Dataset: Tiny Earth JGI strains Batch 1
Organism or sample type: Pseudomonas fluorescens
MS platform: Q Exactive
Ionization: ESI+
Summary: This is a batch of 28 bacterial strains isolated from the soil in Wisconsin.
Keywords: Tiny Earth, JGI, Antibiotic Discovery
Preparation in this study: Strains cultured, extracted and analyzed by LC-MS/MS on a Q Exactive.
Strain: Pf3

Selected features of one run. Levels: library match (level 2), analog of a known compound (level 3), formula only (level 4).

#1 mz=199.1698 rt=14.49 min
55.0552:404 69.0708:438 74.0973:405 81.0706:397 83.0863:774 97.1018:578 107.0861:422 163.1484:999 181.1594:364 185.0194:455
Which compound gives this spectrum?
Composition C12H23O2+; not identified further. (p = 1.00).
Annotated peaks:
- 181.1594 C12H21O+
- 163.1484 C12H19+
- 107.0861 C8H11+
- 97.1018 C7H13+
- 83.0863 C6H11+
- 81.0706 C6H9+
- 69.0708 C5H9+
- 55.0552 C4H7+
Candidates, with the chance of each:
- 5-Dodecanolide, CCCCCCCC1CCCC(=O)O1 as [M+H]+: 0.30
- 3-hydroxylauric acid, CCCCCCCCCC(O)CC(=O)O as [M+H-H2O]+: 0.03
- something else: 0.67

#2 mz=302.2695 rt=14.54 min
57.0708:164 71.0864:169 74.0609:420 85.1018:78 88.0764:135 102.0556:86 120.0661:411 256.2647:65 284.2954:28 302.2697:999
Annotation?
Ion C17H36NO3+, likely [M+H]+ of C17H35NO3; structure open. Likely class: Carboxylic acids and derivatives. (p = 0.98).
Annotated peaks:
- 302.2697 precursor
- 256.2647 C16H34NO+
- 120.0661 C4H10NO3+
- 102.0556 C4H8NO2+
- 88.0764 C4H10NO+
- 85.1018 C6H13+
- 74.0609 C3H8NO+
- 71.0864 C5H11+
- 57.0708 C4H9+

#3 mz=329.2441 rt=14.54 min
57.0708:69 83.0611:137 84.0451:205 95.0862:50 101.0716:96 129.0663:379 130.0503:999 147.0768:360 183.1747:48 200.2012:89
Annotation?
[M+H]+ of C17H32N2O4; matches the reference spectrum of CCCCCCCCCCCC(=O)NC(CCC(N)=O)C(=O)O. The spectrum does not place double bonds or branches.
Annotated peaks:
- 200.2012 C12H26NO+
- 183.1747 C12H23O+
- 147.0768 C5H11N2O3+
- 130.0503 C5H8NO3+
- 129.0663 C5H9N2O2+
- 101.0716 C4H9N2O+
- 95.0862 C7H11+
- 84.0451 C4H6NO+
- 83.0611 C4H7N2+
- 57.0708 C4H9+

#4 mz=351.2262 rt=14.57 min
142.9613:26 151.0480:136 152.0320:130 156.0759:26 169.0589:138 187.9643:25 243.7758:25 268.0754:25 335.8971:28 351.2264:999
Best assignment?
Ion C17H32N2NaO4+, likely [M+Na]+ of C17H32N2O4; structure open. Likely class: Carboxylic acids and derivatives. (p = 0.94).
Annotated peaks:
- 351.2264 precursor
- 169.0589 C5H10N2NaO3+
- 152.0320 C5H7NNaO3+
- 151.0480 C5H8N2NaO2+
Candidates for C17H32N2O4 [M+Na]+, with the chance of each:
- 5-amino-2-(dodecanoylamino)-5-oxopentanoic acid, CCCCCCCCCCCC(=O)NC(CCC(N)=O)C(=O)O: 0.17
- something else: 0.83

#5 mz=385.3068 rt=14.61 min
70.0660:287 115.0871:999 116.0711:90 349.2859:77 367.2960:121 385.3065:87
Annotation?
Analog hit: FA 16:1 amide of ornithine | [M+H]+ | delta +15.9949 | +O. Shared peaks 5, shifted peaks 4. That gives C21H40N2O4 ([M+H]+). Reads as an extra oxygen (hydroxylated or oxidized form).
Annotated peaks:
- 385.3065 precursor
- 367.2960 C21H39N2O3+
- 349.2859 C21H37N2O2+
- 116.0711 C5H10NO2+
- 115.0871 C5H11N2O+
- 70.0660 C4H8N+

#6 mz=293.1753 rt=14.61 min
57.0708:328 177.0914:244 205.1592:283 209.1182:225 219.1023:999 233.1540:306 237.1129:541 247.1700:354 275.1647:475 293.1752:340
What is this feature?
Composition C17H25O4+; not identified further. (p = 0.97).
Annotated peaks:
- 293.1752 precursor
- 275.1647 C17H23O3+
- 247.1700 C16H23O2+
- 237.1129 C13H17O4+
- 233.1540 C15H21O2+
- 219.1023 C13H15O3+
- 209.1182 C12H17O3+
- 205.1592 C14H21O+
- 177.0914 C11H13O2+
- 57.0708 C4H9+

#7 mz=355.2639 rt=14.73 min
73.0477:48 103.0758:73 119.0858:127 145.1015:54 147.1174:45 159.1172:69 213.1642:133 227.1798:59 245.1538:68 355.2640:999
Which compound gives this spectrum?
Composition C24H35O2+; not identified further. Likely class: Steroids and steroid derivatives. (p = 1.00).
Annotated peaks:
- 355.2640 precursor
- 245.1538 C16H21O2+
- 227.1798 C17H23+
- 213.1642 C16H21+
- 159.1172 C12H15+
- 147.1174 C11H15+
- 145.1015 C11H13+
- 119.0858 C9H11+
- 103.0758 C5H11O2+

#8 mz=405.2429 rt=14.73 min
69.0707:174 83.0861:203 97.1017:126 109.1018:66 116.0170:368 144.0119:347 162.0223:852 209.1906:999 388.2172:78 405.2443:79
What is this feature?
Best ion formula, uncertain: C19H37N2O5S+. Likely class: Carboxylic acids and derivatives. (p = 0.69).
Annotated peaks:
- 405.2443 precursor
- 388.2172 C19H34NO5S+
- 209.1906 C14H25O+
- 162.0223 C5H8NO3S+
- 144.0119 C5H6NO2S+
- 116.0170 C4H6NOS+
- 109.1018 C8H13+
- 97.1017 C7H13+
- 83.0861 C6H11+
- 69.0707 C5H9+
Candidates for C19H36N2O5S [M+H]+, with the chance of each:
- CCCCCCCCCCCC(O)CC(=O)NC(CS)C(=O)NCC(=O)O (in silico): 0.16
- something else: 0.84

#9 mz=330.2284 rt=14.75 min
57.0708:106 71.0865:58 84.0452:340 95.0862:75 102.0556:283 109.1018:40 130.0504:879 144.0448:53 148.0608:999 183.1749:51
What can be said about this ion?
[M+H]+, C17H31NO5, CCCCCCCCCCCC(=O)NC(CCC(=O)O)C(=O)O, glutamate dodecanoic acid [level 2] Branching and double-bond position are not determined by this spectrum.
Annotated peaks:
- 183.1749 C12H23O+
- 148.0608 C5H10NO4+
- 130.0504 C5H8NO3+
- 109.1018 C8H13+
- 102.0556 C4H8NO2+
- 95.0862 C7H11+
- 84.0452 C4H6NO+
- 71.0865 C5H11+
- 57.0708 C4H9+

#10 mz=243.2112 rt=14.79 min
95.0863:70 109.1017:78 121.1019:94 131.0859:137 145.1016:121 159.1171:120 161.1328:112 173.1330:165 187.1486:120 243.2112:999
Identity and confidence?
Composition C18H27+; not identified further. (p = 1.00).
Annotated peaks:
- 243.2112 precursor
- 187.1486 C14H19+
- 173.1330 C13H17+
- 161.1328 C12H17+
- 159.1171 C12H15+
- 145.1016 C11H13+
- 131.0859 C10H11+
- 121.1019 C9H13+
- 109.1017 C8H13+
- 95.0863 C7H11+
Candidates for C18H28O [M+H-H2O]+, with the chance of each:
- CCC=CCC=CCC=CC=CC(O)CC=CCC (in silico): 0.04
- CCC=CCC=CC=CC(O)CC=CCC=CCC (in silico): 0.03
- CCC=CCC=CCC=CCC=CC=CC(O)CC (in silico): 0.03
- something else: 0.90

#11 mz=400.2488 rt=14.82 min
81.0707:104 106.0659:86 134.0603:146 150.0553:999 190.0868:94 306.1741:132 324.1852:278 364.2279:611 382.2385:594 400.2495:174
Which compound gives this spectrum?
Ion C24H34NO4+, likely [M+H]+ of C24H33NO4; structure open. (p = 0.85).
Annotated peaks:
- 400.2495 precursor
- 382.2385 C24H32NO3+
- 364.2279 C24H30NO2+
- 190.0868 C11H12NO2+
- 150.0553 C8H8NO2+
- 134.0603 C8H8NO+
- 106.0659 C7H8N+
- 81.0707 C6H9+
Candidates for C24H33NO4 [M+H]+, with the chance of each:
- CC(=CCCC(C)=CCc1cc(C(=O)O)ccc1N)CCC=C(C)CCC(=O)O (in silico): 0.17
- something else: 0.83

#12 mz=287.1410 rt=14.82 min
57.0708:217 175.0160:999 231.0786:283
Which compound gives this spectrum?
Ion C14H24O4P+, likely [M+H]+ of C14H23O4P; structure open. (p = 0.99).
Annotated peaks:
- 231.0786 C10H16O4P+
- 175.0160 C6H8O4P+
- 57.0708 C4H9+
Candidates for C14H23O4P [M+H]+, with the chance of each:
- (2,4-ditert-butylphenyl) dihydrogen phosphate, CC(C)(C)c1ccc(OP(=O)(O)O)c(C(C)(C)C)c1: 0.30
- (3,5-ditert-butylphenyl) dihydrogen phosphate, CC(C)(C)c1cc(OP(=O)(O)O)cc(C(C)(C)C)c1: 0.20
- something else: 0.50

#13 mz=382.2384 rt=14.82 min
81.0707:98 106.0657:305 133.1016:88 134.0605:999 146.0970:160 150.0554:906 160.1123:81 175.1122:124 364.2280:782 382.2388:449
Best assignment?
Composition C24H32NO3+; not identified further. (p = 0.99).
Annotated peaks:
- 382.2388 precursor
- 364.2280 C24H30NO2+
- 175.1122 C12H15O+
- 160.1123 C11H14N+
- 150.0554 C8H8NO2+
- 146.0970 C10H12N+
- 134.0605 C8H8NO+
- 133.1016 C10H13+
- 106.0657 C7H8N+
- 81.0707 C6H9+

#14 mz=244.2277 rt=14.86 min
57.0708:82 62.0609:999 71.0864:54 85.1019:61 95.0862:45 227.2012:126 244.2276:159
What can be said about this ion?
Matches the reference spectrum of N-lauroylethanolamine. Formula C14H29NO2, ion [M+H]+, structure CCCCCCCCCCCC(=O)NCCO. In shorthand, NAE 12:0. Branching and double-bond position are not determined by this spectrum. Belongs to Organic nitrogen compounds > Organonitrogen compounds.
Annotated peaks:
- 244.2276 precursor
- 227.2012 C14H27O2+
- 95.0862 C7H11+
- 71.0864 C5H11+
- 62.0609 C2H8NO+
- 57.0708 C4H9+

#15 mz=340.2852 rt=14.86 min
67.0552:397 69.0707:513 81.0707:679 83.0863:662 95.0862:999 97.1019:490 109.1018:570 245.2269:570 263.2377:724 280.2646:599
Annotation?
Composition C20H38NO3+; not identified further. (p = 1.00).
Annotated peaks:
- 280.2646 C18H34NO+
- 263.2377 C18H31O+
- 245.2269 C18H29+
- 109.1018 C8H13+
- 97.1019 C7H13+
- 95.0862 C7H11+
- 83.0863 C6H11+
- 81.0707 C6H9+
- 69.0707 C5H9+
- 67.0552 C5H7+

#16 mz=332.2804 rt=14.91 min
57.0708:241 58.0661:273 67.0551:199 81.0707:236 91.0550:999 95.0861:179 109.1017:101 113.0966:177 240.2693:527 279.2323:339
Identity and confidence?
Composition C18H38NO4+; not identified further. (p = 0.97).
Annotated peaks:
- 279.2323 C18H31O2+
- 240.2693 C16H34N+
- 113.0966 C7H13O+
- 109.1017 C8H13+
- 95.0861 C7H11+
- 91.0550 C7H7+
- 81.0707 C6H9+
- 67.0551 C5H7+
- 57.0708 C4H9+

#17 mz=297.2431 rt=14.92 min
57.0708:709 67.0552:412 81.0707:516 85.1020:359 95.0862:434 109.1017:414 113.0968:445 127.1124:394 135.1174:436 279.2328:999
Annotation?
Composition C18H33O3+; not identified further. (p = 1.00).
Annotated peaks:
- 279.2328 C18H31O2+
- 135.1174 C10H15+
- 127.1124 C8H15O+
- 113.0968 C7H13O+
- 109.1017 C8H13+
- 95.0862 C7H11+
- 85.1020 C6H13+
- 81.0707 C6H9+
- 67.0552 C5H7+
- 57.0708 C4H9+

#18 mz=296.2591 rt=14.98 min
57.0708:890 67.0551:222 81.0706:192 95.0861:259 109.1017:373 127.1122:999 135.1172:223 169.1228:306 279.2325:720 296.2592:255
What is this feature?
Composition C18H34NO2+; not identified further. (p = 0.99).
Annotated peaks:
- 296.2592 precursor
- 279.2325 C18H31O2+
- 169.1228 C10H17O2+
- 135.1172 C10H15+
- 127.1122 C8H15O+
- 109.1017 C8H13+
- 95.0861 C7H11+
- 81.0706 C6H9+
- 67.0551 C5H7+
- 57.0708 C4H9+

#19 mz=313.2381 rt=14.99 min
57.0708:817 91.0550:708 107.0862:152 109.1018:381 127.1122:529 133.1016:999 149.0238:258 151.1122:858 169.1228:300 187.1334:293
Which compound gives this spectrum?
Composition C18H33O4+; not identified further. (p = 0.98).
Annotated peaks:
- 187.1334 C10H19O3+
- 169.1228 C10H17O2+
- 151.1122 C10H15O+
- 133.1016 C10H13+
- 127.1122 C8H15O+
- 109.1018 C8H13+
- 107.0862 C8H11+
- 91.0550 C7H7+
- 57.0708 C4H9+

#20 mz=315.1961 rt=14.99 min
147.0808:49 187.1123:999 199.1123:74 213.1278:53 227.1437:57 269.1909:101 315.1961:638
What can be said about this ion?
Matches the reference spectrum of 1,4a-dimethyl-9-oxo-7-propan-2-yl-3,4,10,10a-tetrahydro-2H-phenanthrene-1-carboxylic acid. Formula C20H26O3, ion [M+H]+, structure CC(C)c1ccc2c(c1)C(=O)CC1C(C)(C(=O)O)CCCC21C. Class: Lipids and lipid-like molecules > Prenol lipids.
Annotated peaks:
- 315.1961 precursor
- 269.1909 C19H25O+
- 227.1437 C16H19O+
- 213.1278 C15H17O+
- 199.1123 C14H15O+
- 187.1123 C13H15O+
- 147.0808 C10H11O+

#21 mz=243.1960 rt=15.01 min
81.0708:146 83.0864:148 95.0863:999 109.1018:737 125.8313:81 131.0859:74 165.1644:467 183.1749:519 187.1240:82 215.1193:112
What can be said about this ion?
Composition C14H27O3+; not identified further. (p = 1.00).
Annotated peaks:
- 183.1749 C12H23O+
- 165.1644 C12H21+
- 131.0859 C10H11+
- 109.1018 C8H13+
- 95.0863 C7H11+
- 83.0864 C6H11+
- 81.0708 C6H9+
Candidates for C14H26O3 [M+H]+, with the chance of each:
- [(Z)-12-hydroxydodec-9-enyl] acetate, CC(=O)OCCCCCCCCC=CCCO: 0.15
- something else: 0.85

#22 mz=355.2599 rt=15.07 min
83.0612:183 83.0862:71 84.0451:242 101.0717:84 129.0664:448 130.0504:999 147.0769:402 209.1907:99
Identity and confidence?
Ion C19H35N2O4+, likely [M+H]+ of C19H34N2O4; structure open. Likely class: Carboxylic acids and derivatives. (p = 0.96).
Annotated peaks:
- 209.1907 C14H25O+
- 147.0769 C5H11N2O3+
- 130.0504 C5H8NO3+
- 129.0664 C5H9N2O2+
- 101.0717 C4H9N2O+
- 84.0451 C4H6NO+
- 83.0862 C6H11+
- 83.0612 C4H7N2+

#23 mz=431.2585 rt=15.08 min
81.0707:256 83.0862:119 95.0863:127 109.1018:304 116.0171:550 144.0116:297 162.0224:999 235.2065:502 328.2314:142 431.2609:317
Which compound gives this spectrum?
Ion C21H39N2O5S+, likely [M+H]+ of C21H38N2O5S; structure open. (p = 0.70).
Annotated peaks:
- 431.2609 precursor
- 328.2314 C18H34NO2S+
- 235.2065 C16H27O+
- 162.0224 C5H8NO3S+
- 144.0116 C5H6NO2S+
- 116.0171 C4H6NOS+
- 109.1018 C8H13+
- 95.0863 C7H11+
- 83.0862 C6H11+
- 81.0707 C6H9+

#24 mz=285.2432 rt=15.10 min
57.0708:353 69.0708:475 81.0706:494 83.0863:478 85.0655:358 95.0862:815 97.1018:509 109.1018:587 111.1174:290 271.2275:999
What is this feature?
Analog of Methyl 12-hydroxyoctadecanoate (CCCCCCC(O)CCCCCCCCCCC(=O)OC); mass difference -30.0470, -C2H6. (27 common, 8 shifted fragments) That gives C17H32O3 ([M+H]+). The link is tentative.
Annotated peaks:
- 111.1174 C8H15+
- 109.1018 C8H13+
- 97.1018 C7H13+
- 95.0862 C7H11+
- 85.0655 C5H9O+
- 83.0863 C6H11+
- 81.0706 C6H9+
- 69.0708 C5H9+
- 57.0708 C4H9+

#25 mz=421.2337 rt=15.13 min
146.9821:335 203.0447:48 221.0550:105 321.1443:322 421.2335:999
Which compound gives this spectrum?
Ion C18H39NaO7P+, likely [M+Na]+ of C18H39O7P; structure open. Likely class: Organic phosphoric acids and derivatives. (p = 1.00).
Annotated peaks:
- 421.2335 precursor
- 321.1443 C12H27NaO6P+
- 221.0550 C6H15NaO5P+
- 203.0447 C6H13NaO4P+
- 146.9821 C2H5NaO4P+
Candidates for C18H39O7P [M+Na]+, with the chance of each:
- Tri(butoxyethyl)phosphate, CCCCOCCOP(=O)(OCCOCCCC)OCCOCCCC: 0.17
- something else: 0.83

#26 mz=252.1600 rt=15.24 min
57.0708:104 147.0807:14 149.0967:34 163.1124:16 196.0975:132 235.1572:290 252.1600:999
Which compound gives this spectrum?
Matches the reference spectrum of 2,6-Di-tert-butyl-4-nitrophenol. Formula C14H21NO3, ion [M+H]+, structure CC(C)(C)c1cc([N+](=O)[O-])cc(C(C)(C)C)c1O.
Annotated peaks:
- 252.1600 precursor
- 235.1572 C14H21NO2+•
- 196.0975 C10H14NO3+
- 163.1124 C11H15O+
- 149.0967 C10H13O+
- 57.0708 C4H9+

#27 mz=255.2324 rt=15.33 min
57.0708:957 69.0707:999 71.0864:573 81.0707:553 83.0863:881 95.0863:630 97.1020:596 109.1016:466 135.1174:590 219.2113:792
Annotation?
Composition C16H31O2+; not identified further. Likely class: Fatty Acyls. (p = 1.00).
Annotated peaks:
- 219.2113 C16H27+
- 135.1174 C10H15+
- 109.1016 C8H13+
- 97.1020 C7H13+
- 95.0863 C7H11+
- 83.0863 C6H11+
- 81.0707 C6H9+
- 71.0864 C5H11+
- 69.0707 C5H9+
- 57.0708 C4H9+

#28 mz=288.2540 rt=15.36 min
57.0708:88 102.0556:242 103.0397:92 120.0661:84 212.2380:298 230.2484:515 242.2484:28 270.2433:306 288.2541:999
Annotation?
Ion C16H34NO3+, likely [M+H]+ of C16H33NO3; structure open. (p = 0.97).
Annotated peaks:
- 288.2541 precursor
- 270.2433 C16H32NO2+
- 242.2484 C15H32NO+
- 230.2484 C14H32NO+
- 212.2380 C14H30N+
- 120.0661 C4H10NO3+
- 103.0397 C4H7O3+
- 102.0556 C4H8NO2+
- 57.0708 C4H9+

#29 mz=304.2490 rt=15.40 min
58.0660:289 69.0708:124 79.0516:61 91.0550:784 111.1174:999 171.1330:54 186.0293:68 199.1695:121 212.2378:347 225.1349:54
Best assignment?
Composition C16H34NO4+; not identified further. (p = 0.99).
Annotated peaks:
- 212.2378 C14H30N+
- 199.1695 C12H23O2+
- 111.1174 C8H15+
- 91.0550 C7H7+
- 69.0708 C5H9+

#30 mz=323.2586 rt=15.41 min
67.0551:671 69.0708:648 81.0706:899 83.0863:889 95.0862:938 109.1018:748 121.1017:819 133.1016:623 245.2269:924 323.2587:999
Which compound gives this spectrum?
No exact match. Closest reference: FA 20:4 ([M+H]+ 305.2475), shifted by +18.0106 (+H2O). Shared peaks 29, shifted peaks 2. Ion formula C20H35O3+. Suggests water added: a hydrated form, or a less dehydrated ion of the same compound. Treat the relationship as a lead only.
Annotated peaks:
- 323.2587 precursor
- 245.2269 C18H29+
- 133.1016 C10H13+
- 121.1017 C9H13+
- 109.1018 C8H13+
- 95.0862 C7H11+
- 83.0863 C6H11+
- 81.0706 C6H9+
- 69.0708 C5H9+
- 67.0551 C5H7+
